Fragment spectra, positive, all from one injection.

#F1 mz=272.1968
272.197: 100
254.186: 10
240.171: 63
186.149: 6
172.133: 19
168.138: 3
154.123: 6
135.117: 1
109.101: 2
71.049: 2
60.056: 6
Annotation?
Peaks explained: 254.186 C13H24N3O2+, 240.171 C12H22N3O2+, 172.133 C9H18NO2+. C13H26N3O3+; most likely C13H25N3O3 as [M+H]+. No structure assigned. Estimated probability 0.76. tR 3.2 min.

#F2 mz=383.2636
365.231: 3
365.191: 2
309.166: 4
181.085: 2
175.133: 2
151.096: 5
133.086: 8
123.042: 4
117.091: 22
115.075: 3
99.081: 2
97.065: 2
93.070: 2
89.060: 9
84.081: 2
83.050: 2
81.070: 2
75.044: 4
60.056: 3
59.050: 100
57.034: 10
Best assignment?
Fragment formulas: 117.091 C6H13O2+, 89.060 C4H9O2+, 59.050 C3H7O+, 57.034 C3H5O+. C18H39O8+; most likely C18H38O8 as [M+H]+. No structure assigned. Likely class: Organooxygen compounds. Estimated probability 0.97. tR 3.4 min.

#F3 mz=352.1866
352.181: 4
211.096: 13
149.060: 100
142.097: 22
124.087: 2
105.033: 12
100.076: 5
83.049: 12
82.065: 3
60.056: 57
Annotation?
Fragments: 211.096 C11H15O4+, 149.060 C9H9O2+, 142.097 C6H12N3O+, 105.033 C7H5O+, 100.076 C5H10NO+, 83.049 C5H7O+. Tentative composition C17H26N3O5+. Likely class: Benzene and substituted derivatives. Estimated probability 0.83. tR 3.4 min.

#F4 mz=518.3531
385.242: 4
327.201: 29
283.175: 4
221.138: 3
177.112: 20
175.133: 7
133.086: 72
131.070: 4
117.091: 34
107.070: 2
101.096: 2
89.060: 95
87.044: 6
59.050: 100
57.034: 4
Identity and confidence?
Fragment formulas: 133.086 C6H13O3+, 117.091 C6H13O2+, 89.060 C4H9O2+, 59.050 C3H7O+. C23H52NO11+; most likely C23H48O11 as [M+NH4]+. No structure assigned. Likely class: Organooxygen compounds. Estimated probability 0.97. tR 3.4 min.
Structure candidates for C23H48O11 [M+NH4]+, most likely first: CC(CO)OCC(C)OCC(C)OCCOCCOCCOCCOCCOCCOCCO (in silico), p=16%; not listed, p=84%

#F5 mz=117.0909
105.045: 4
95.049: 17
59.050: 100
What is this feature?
The ion is C6H13O2+. Estimated probability 1.00. tR 3.4 min.

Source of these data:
Source given for the study: environmental samples
Acquired on: Q Exactive
Study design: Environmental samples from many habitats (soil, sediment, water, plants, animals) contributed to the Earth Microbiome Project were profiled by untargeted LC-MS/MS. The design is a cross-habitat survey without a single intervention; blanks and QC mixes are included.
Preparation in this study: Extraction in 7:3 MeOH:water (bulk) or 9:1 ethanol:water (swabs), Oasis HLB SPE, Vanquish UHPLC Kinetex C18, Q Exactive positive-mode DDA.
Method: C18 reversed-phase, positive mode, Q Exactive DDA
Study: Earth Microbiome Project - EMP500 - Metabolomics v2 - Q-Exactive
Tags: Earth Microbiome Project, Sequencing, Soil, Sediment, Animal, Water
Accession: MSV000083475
